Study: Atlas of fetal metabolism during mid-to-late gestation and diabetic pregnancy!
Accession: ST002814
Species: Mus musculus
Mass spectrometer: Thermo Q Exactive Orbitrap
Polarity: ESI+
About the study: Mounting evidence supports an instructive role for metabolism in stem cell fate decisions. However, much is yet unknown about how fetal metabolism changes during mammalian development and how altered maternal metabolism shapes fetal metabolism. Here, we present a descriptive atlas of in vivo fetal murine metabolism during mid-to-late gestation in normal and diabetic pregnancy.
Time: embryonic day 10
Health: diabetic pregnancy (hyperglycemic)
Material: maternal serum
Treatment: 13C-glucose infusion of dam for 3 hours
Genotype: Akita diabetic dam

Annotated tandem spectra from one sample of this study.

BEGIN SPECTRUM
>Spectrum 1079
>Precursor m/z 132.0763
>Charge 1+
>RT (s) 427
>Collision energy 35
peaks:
68.050; 6
86.060; 24
87.056; 3 C3H7N2O+
90.055; 100 C3H8NO2+
90.077; 2
114.066; 3 C4H8N3O+
132.077; 95 C4H10N3O2+ (precursor)
END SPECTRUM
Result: Neutral formula C4H9N3O2 ([M+H]+); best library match Creatine, SMILES CN(CC(=O)O)C(=N)N. Isomers are not excluded. Compound class: Organic acids and derivatives / Carboxylic acids and derivatives.

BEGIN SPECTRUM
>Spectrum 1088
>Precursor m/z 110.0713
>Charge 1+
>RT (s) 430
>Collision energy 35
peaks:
56.050; 2 C3H6N+
81.045; 2 C4H5N2+
83.061; 36 C4H7N2+
93.045; 26 C5H5N2+
106.930; 1
110.071; 100 C5H8N3+ (precursor)
END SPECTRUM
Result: Ion C5H8N3+, likely [M+H]+ of C5H7N3; structure open.
Structure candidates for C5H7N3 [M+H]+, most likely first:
2-(1H-imidazol-5-yl)ethenamine, NC=Cc1cnc[nH]1, p=7%
3,4-diaminopyridine, N=c1cc[nH]cc1N, p=4%
none of these, p=89%

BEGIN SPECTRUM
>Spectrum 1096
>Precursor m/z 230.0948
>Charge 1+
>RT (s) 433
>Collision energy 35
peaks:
60.081; 15 C3H10N+ protonated trimethylamine
100.022; 2 C4H6NS+
127.032; 100 C5H7N2S+
186.106; 36 C8H16N3S+
230.095; 5 C9H16N3O2S+ (precursor)
END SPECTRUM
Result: Putatively Ergothioneine (C9H15N3O2S, [M+H]+): C[N+](C)(C)C(Cc1c[nH]c(=S)[nH]1)C(=O)[O-]. Class: Organic acids and derivatives > Carboxylic acids and derivatives.

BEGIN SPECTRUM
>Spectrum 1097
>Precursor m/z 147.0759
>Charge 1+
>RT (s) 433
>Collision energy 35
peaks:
84.045; 76 C4H6NO+
101.071; 7 C4H9N2O+
102.055; 3 C4H8NO2+
130.050; 100 C5H8NO3+
147.076; 7 C5H11N2O3+ (precursor)
END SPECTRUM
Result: [M+H]+, C5H10N2O3, N=C(O)CCC(N)C(=O)O, Glutamine [level 2]. (Carboxylic acids and derivatives)

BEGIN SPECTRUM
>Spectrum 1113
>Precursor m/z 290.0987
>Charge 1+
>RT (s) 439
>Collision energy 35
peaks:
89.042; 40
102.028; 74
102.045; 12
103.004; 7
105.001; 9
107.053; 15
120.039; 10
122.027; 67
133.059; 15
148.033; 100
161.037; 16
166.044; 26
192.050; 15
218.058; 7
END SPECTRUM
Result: Unassigned.

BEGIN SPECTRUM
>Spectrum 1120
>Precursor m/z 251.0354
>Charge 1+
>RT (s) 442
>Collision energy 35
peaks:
108.012; 6 C2H6NO2S+
126.022; 100 C2H8NO3S+
END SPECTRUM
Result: The ion is C4H15N2O6S2+.

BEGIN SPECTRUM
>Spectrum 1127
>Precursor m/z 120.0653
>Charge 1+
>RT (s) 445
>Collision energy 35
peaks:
56.050; 19 C3H6N+
74.061; 100 C3H8NO+
84.045; 5 C4H6NO+
102.055; 24 C4H8NO2+
120.065; 16 C4H10NO3+ (precursor)
END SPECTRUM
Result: Ion C4H10NO3+, likely [M+H]+ of C4H9NO3; structure open. Class: Carboxylic acids and derivatives.
Structure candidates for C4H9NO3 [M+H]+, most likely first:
threonine, CC(O)C(N)C(=O)O, p=16%
none of these, p=84%

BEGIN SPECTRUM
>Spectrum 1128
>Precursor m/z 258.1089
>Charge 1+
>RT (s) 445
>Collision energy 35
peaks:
86.097; 7 C5H12N+
104.107; 100 C5H14NO+
125.000; 14 C2H6O4P+
133.060; 3
184.073; 16 C5H15NO4P+
258.110; 7 C8H21NO6P+ (precursor)
END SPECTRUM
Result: Glycero-3-phosphocholine, C8H20NO6P, [M+H]+, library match (level 2). SMILES C[N+](C)(C)CCOP(=O)([O-])OCC(O)CO. Class: Glycerophospholipids.

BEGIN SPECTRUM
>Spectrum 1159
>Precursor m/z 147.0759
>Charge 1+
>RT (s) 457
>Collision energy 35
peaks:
84.045; 75 C4H6NO+
101.071; 7 C4H9N2O+
102.055; 4 C4H8NO2+
130.050; 100 C5H8NO3+
147.076; 9 C5H11N2O3+ (precursor)
END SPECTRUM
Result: Level 2: Glutamine | C5H10N2O3 | [M+H]+ | N=C(O)CCC(N)C(=O)O. (Organic acids and derivatives / Carboxylic acids and derivatives)

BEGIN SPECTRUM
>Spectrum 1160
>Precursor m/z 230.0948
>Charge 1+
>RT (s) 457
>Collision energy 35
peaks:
60.081; 15 C3H10N+ protonated trimethylamine
127.032; 100 C5H7N2S+
186.106; 33 C8H16N3S+
230.095; 5 C9H16N3O2S+ (precursor)
END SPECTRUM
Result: C9H15N3O2S, seen as [M+H]+. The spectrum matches Ergothioneine, c1[nH]c(=S)[nH]c1CC(C(=O)[O-])[N+](C)(C)C (MSI level 2). Compound class: Organic acids and derivatives > Carboxylic acids and derivatives.

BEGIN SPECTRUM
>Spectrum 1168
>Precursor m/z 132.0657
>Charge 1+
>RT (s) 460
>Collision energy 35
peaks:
85.048; 9
86.051; 33
87.056; 3
90.034; 2
90.055; 100 C3H8NO2+
114.066; 3
115.050; 2
END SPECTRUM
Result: Ion C5H10NO3+, likely [M+H]+ of C5H9NO3; structure open. Class: Carboxylic acids and derivatives.
Structure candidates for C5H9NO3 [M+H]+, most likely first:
N-acetylalanine, CC(=O)NC(C)C(=O)O, p=39%
none of these, p=61%

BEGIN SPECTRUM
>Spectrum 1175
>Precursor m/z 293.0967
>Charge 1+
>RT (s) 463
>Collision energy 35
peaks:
74.061; 3 C3H8NO+
86.060; 5 C4H8NO+
88.040; 6 C3H6NO2+
102.055; 3 C4H8NO2+
114.055; 10 C5H8NO2+
132.065; 88 C5H10NO3+
160.060; 100 C6H10NO4+ (*CCN(CC(=O)O)CC(=O)O)
END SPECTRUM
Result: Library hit: EDTA; C10H16N2O8; [M+H]+; O=C(O)CN(CCN(CC(=O)O)CC(=O)O)CC(=O)O. Class: Organic acids and derivatives / Carboxylic acids and derivatives.

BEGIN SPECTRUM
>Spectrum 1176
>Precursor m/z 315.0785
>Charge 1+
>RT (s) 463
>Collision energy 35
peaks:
138.052; 1 C5H9NNaO2+
154.011; 2 C4H5NNaO4+
182.042; 23 C6H9NNaO4+
212.095; 1
227.088; 1
229.067; 2
239.064; 3 C8H12N2NaO5+
255.045; 2
256.067; 1
257.074; 14 C8H14N2NaO6+
271.078; 2
287.072; 1
289.088; 2
315.079; 100 C10H16N2NaO8+ (precursor)
END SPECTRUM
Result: Formula C10H16N2O8, ion [M+Na]+. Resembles EDTA (O=C(O)CN(CCN(CC(=O)O)CC(=O)O)CC(=O)O) but not peak for peak; possibly an isomer. (Organic acids and derivatives > Carboxylic acids and derivatives)

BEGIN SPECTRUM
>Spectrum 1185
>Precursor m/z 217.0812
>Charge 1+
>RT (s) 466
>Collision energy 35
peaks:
56.050; 3
58.066; 5 C3H8N+
70.066; 2
99.092; 2
102.055; 100 C4H8NO2+
114.055; 3
130.073; 3
143.081; 32 C6H11N2O2+
145.097; 4 C6H13N2O2+
171.076; 9 C7H11N2O3+
189.087; 74 C7H13N2O4+
217.081; 4 C8H13N2O5+ (precursor)
END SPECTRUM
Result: Ion C8H13N2O5+, likely [M+H]+ of C8H12N2O5; structure open. Class: Carboxylic acids and derivatives.
Structure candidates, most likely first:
2-[4-(carboxymethyl)-3-oxopiperazin-1-yl]acetic acid, O=C(O)CN1CCN(CC(=O)O)C(=O)C1 as [M+H]+, p=19%
Ethylenediaminetriacetic acid, O=C(O)CNCCN(CC(=O)O)CC(=O)O as [M+H-H2O]+, p=13%
CC(C(=O)O)N1CC(C(=O)O)NCC1=O as [M+H]+ (in silico), p=3%
none of these, p=65%

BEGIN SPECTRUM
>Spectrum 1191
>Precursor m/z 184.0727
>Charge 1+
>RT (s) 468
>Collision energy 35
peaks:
60.081; 6 C3H10N+
86.097; 40 C5H12N+
98.985; 2
104.107; 1
125.000; 33 C2H6O4P+
143.010; 1
184.073; 100 C5H15NO4P+ (precursor)
END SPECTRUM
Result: The ion is C5H15NO4P+.

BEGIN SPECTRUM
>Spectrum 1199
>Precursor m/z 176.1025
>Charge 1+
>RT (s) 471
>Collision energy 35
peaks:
70.066; 37 C4H8N+
71.050; 3
113.071; 66 C5H9N2O+
114.055; 12 C5H8NO2+
115.087; 16 C5H11N2O+
116.071; 10 C5H10NO2+ (*CCCC(N)C(=O)O)
117.055; 2
130.097; 16 C5H12N3O+
134.082; 3
141.066; 3 C6H9N2O2+
159.076; 100 C6H11N2O3+
176.103; 32 C6H14N3O3+ (precursor)
END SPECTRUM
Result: C6H13N3O3, seen as [M+H]+. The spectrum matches Citrulline, NC(=O)NCCCC(N)C(=O)O (MSI level 2). Compound class: Organic acids and derivatives > Carboxylic acids and derivatives.

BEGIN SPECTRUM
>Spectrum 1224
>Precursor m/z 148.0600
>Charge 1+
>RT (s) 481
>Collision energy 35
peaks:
84.045; 100 C4H6NO+
85.048; 4
102.055; 44 C4H8NO2+
130.050; 39 C5H8NO3+
131.053; 7
148.060; 11 C5H10NO4+ (precursor)
END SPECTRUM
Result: C5H9NO4, seen as [M+H]+. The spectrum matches glutamic acid, NC(CCC(=O)O)C(=O)O (MSI level 2). No standard was run, so an isomer is possible. Belongs to Carboxylic acids and derivatives.

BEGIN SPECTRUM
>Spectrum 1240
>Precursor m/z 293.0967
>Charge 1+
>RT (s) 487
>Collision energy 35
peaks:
74.061; 2 C3H8NO+
86.060; 5 C4H8NO+
88.040; 6 C3H6NO2+
102.055; 3 C4H8NO2+
114.055; 9 C5H8NO2+
132.065; 89 C5H10NO3+
160.060; 100 C6H10NO4+ (*CCN(CC(=O)O)CC(=O)O)
END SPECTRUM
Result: Putatively EDTA (C10H16N2O8, [M+H]+): O=C(O)CN(CCN(CC(=O)O)CC(=O)O)CC(=O)O Regioisomers cannot be ruled out by MS2. (Organic acids and derivatives / Carboxylic acids and derivatives)

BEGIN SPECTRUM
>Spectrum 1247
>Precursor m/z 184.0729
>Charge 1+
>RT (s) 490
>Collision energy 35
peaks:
60.081; 5 C3H10N+
71.074; 1
86.074; 1
86.097; 39 C5H12N+
98.985; 1
104.108; 2
125.000; 31 C2H6O4P+
184.073; 100 C5H15NO4P+ (precursor)
END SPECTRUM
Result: The ion is C5H15NO4P+.

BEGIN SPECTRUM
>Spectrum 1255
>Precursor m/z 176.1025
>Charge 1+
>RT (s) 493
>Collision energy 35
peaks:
70.066; 34 C4H8N+
113.071; 65 C5H9N2O+
114.055; 13 C5H8NO2+
115.087; 17 C5H11N2O+
116.071; 10 C5H10NO2+ (*CCCC(N)C(=O)O)
159.076; 100 C6H11N2O3+
END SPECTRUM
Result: Citrulline, C6H13N3O3, [M+H]+, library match (level 2). SMILES NC(=O)NCCCC(N)C(=O)O. Compound class: Organic acids and derivatives > Carboxylic acids and derivatives.

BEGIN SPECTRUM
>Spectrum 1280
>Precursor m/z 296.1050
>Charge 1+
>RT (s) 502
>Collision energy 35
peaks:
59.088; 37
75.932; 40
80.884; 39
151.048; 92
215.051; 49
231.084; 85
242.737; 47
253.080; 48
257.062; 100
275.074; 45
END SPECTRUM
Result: No annotation.

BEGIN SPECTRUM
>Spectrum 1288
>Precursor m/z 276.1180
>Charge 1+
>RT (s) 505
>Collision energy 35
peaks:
84.045; 30 C4H6NO+
101.071; 8 C4H9N2O+
102.055; 3 C4H8NO2+
130.050; 100 C5H8NO3+
147.076; 25 C5H11N2O3+
168.065; 5 C8H10NO3+
196.060; 4 C9H10NO4+
213.086; 3 C9H13N2O4+
234.185; 3
241.081; 3 C10H13N2O5+
242.065; 3
END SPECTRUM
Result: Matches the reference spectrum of gamma-Glutamylglutamine. Formula C10H17N3O6, ion [M+H]+, structure NC(=O)CCC(NC(=O)CCC(N)C(=O)O)C(=O)O. Could also be Glu-Gln (NC(=O)CCC(NC(=O)C(N)CCC(=O)O)C(=O)O). (Organic acids and derivatives / Carboxylic acids and derivatives)

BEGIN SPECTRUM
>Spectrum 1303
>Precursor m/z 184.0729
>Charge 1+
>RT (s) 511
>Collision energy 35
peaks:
58.005; 2
60.081; 7 C3H10N+ protonated trimethylamine
79.938; 3
86.097; 36 C5H12N+
98.985; 3 H4O4P+
125.000; 29 C2H6O4P+
184.073; 100 C5H15NO4P+ (precursor)
END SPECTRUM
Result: [M]+ of C5H15NO4P: Phosphocholine, C[N+](C)(C)CCOP(=O)([O-])O.
Structure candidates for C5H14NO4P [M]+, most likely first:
Phosphocholine, C[N+](C)(C)CCOP(=O)([O-])O, p=96%
none of these, p=4%

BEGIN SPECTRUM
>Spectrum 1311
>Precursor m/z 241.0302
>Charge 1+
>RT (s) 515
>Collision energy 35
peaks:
74.006; 8 C2H4NS+
74.024; 34 C2H4NO2+
119.978; 2
120.011; 100 C3H6NO2S+
122.027; 59 C3H8NO2S+
125.107; 6
136.972; 2 C3H5O2S2+
151.983; 99 C3H6NO2S2+
154.000; 5 C3H8NO2S2+
171.112; 12
177.999; 4 C5H8NO2S2+
195.027; 5 C5H11N2O2S2+
209.060; 3
241.030; 7 C6H13N2O4S2+ (precursor)
END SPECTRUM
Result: [M+H]+, C6H12N2O4S2, NC(CSSCC(N)C(=O)O)C(=O)O, Cystine [level 2] Regioisomers cannot be ruled out by MS2. Compound class: Carboxylic acids and derivatives.

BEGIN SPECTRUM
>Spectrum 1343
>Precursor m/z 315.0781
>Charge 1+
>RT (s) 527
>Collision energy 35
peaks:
130.086; 2
154.011; 2 C4H5NNaO4+
182.042; 24 C6H9NNaO4+
183.098; 2
185.077; 2
212.095; 6
227.088; 2
229.067; 3
239.063; 3 C8H12N2NaO5+
255.045; 3
257.074; 14 C8H14N2NaO6+
271.075; 2
289.088; 3
315.079; 100 C10H16N2NaO8+ (precursor)
END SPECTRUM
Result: Level 3: C10H16N2O8 | [M+Na]+ | EDTA or isomer | O=C(O)CN(CCN(CC(=O)O)CC(=O)O)CC(=O)O. (Organic acids and derivatives > Carboxylic acids and derivatives)

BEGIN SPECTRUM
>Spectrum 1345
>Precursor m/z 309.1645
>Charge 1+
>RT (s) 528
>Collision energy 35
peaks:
76.022; 8
82.066; 8 C5H8N+
84.081; 90 C5H10N+
85.029; 12 C4H5O2+
127.039; 8 C6H7O3+
128.071; 100 C6H10NO2+
130.086; 64 C6H12NO2+
147.112; 19 C6H15N2O2+
162.022; 8
189.124; 8
212.127; 15 C11H18NO3+
225.123; 20 C11H17N2O3+
256.118; 10
273.145; 8 C12H21N2O5+
END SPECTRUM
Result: [M+H]+ of C12H24N2O7. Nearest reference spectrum fructosyl-lysine, NC(CCCCNCC(=O)C(O)C(O)C(O)CO)C(=O)O; the fit is partial, so an isomer is as likely. (Organic acids and derivatives / Carboxylic acids and derivatives)

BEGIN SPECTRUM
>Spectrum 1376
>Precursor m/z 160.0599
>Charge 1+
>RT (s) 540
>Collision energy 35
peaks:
56.050; 3
60.045; 5 C2H6NO+
63.912; 3
74.061; 12 C3H8NO+
86.060; 30 C4H8NO+
88.040; 17 C3H6NO2+
102.055; 11 C4H8NO2+
114.055; 31 C5H8NO2+
132.065; 100 C5H10NO3+
160.060; 21 C6H10NO4+ (precursor)
END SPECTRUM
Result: The ion is C6H10NO4+. Class: Carboxylic acids and derivatives. Possibly formed in the source.

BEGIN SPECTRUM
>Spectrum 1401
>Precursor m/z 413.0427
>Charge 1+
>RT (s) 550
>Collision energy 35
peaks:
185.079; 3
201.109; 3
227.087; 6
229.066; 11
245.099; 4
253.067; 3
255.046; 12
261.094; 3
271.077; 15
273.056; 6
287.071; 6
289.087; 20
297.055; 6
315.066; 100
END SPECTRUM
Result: No annotation.

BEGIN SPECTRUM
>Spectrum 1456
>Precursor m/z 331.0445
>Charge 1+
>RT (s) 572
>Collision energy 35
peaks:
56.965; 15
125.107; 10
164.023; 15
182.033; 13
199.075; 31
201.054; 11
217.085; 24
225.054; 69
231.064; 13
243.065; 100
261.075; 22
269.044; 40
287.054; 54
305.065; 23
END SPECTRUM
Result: Unknown.

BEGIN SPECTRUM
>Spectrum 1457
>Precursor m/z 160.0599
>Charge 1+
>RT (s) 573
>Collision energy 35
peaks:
56.050; 2
60.045; 5 C2H6NO+
74.061; 12 C3H8NO+
86.060; 32 C4H8NO+
88.040; 25 C3H6NO2+
102.055; 11 C4H8NO2+
104.071; 4 C4H10NO2+
114.055; 36 C5H8NO2+
132.065; 100 C5H10NO3+
132.106; 2
160.060; 23 C6H10NO4+ (precursor)
END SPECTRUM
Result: The ion is C6H10NO4+. Class: Carboxylic acids and derivatives.

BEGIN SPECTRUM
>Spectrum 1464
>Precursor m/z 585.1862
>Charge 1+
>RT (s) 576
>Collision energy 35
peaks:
132.065; 24 C5H10NO3+
160.060; 100 C6H10NO4+
247.092; 4
293.097; 10 C10H17N2O8+
END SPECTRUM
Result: The ion is C20H33N4O16+. Class: Carboxylic acids and derivatives.
Structure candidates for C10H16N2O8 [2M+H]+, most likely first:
EDTA, O=C(O)CN(CCN(CC(=O)O)CC(=O)O)CC(=O)O, p=30%
none of these, p=70%

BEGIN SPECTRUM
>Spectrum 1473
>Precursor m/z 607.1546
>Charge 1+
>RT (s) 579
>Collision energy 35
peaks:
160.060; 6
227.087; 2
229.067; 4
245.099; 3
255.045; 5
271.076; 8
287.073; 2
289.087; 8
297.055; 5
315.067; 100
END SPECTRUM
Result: Unassigned.

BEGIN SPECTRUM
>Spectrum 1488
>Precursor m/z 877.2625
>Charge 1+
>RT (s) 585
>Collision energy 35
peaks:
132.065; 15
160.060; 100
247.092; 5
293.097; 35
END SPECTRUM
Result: No annotation.
